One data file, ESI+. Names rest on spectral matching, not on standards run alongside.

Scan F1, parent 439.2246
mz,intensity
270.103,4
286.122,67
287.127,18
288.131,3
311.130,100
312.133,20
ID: No annotation. RT 10.0 min.

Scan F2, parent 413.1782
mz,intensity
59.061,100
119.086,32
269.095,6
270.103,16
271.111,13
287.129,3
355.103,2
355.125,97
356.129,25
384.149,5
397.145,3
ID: No annotation. RT 10.1 min.

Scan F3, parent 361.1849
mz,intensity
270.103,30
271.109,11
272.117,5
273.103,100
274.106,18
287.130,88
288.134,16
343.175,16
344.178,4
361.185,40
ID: Unassigned. RT 10.1 min.

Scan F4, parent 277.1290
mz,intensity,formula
105.019,4,C3H5O4+ (loss of C9H16O3)
115.039,5,C5H7O3+ (loss of C7H14O4)
129.019,7,C5H5O4+ (loss of C7H16O3)
133.050,14,C5H9O4+ (loss of C7H12O3)
139.003,3,
157.014,2,
157.050,100,
158.053,8,
185.045,2,
201.047,3,
219.058,8,
ID: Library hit: Triethyl citrate; C12H20O7; [M+H]+; CCOC(=O)CC(O)(CC(=O)OCC)C(=O)OCC. Regioisomers cannot be ruled out by MS2. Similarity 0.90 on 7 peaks. RT 10.4 min.

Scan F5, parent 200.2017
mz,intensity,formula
57.071,1,C4H9+ (loss of C8H17NO)
71.050,1,C4H7O+ (loss of C8H19N)
74.097,1,C4H12N+ (loss of C8H14O)
84.082,1,C5H10N+ (loss of C7H16O)
88.077,2,C4H10NO+ (loss of C8H16)
130.159,15,C8H20N+ (loss of C4H6O)
131.163,1,
142.159,15,C9H20N+ (loss of C3H6O)
144.139,7,C8H18NO+ (loss of C4H8)
184.207,1,
200.202,100,precursor
ID: Likely formula C12H25NO ([M+H]+, ion C12H26NO+). (p = 0.98). RT 10.4 min.
Chance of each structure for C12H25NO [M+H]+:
- N,N-dibutylbutanamide, CCCCN(CCCC)C(=O)CCC 0.17
- 4-(dibutylamino)butanal, CCCCN(CCCC)CCCC=O 0.07
- not listed 0.76

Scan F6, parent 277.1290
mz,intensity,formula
105.019,4,C3H5O4+ (loss of C9H16O3)
115.039,5,C5H7O3+ (loss of C7H14O4)
129.019,7,C5H5O4+ (loss of C7H16O3)
133.050,14,C5H9O4+ (loss of C7H12O3)
139.003,3,
157.014,3,
157.050,100,
158.053,7,
201.047,3,
219.058,8,
ID: Level 2: Triethyl citrate | C12H20O7 | [M+H]+ | CCOC(=O)CC(O)(CC(=O)OCC)C(=O)OCC Stereochemistry is not determined. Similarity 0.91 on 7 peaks. RT 10.6 min.

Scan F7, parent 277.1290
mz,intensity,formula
105.019,5,C3H5O4+ (loss of C9H16O3)
115.039,4,C5H7O3+ (loss of C7H14O4)
129.019,7,C5H5O4+ (loss of C7H16O3)
133.050,15,C5H9O4+ (loss of C7H12O3)
139.003,3,
157.014,3,
157.050,100,
158.053,7,
201.047,3,
219.058,8,
ID: Triethyl citrate, C12H20O7, [M+H]+, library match (level 2). SMILES CCOC(=O)CC(O)(CC(=O)OCC)C(=O)OCC Isomers are not excluded. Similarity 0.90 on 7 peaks. RT 10.7 min.

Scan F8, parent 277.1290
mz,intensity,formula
105.019,4,C3H5O4+ (loss of C9H16O3)
115.039,5,C5H7O3+ (loss of C7H14O4)
129.019,7,C5H5O4+ (loss of C7H16O3)
133.050,13,C5H9O4+ (loss of C7H12O3)
139.003,3,
157.013,2,
157.050,100,
158.053,7,
201.047,2,
219.058,7,
ID: C12H20O7, seen as [M+H]+. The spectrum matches Triethyl citrate, CCOC(=O)CC(O)(CC(=O)OCC)C(=O)OCC (MSI level 2). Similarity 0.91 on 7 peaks. RT 10.9 min.

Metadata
Organism: Homo sapiens
MS platform: Q Exactive
Sample metadata: time: 1 h; treatment: Butyrate; material: cultured cells
Data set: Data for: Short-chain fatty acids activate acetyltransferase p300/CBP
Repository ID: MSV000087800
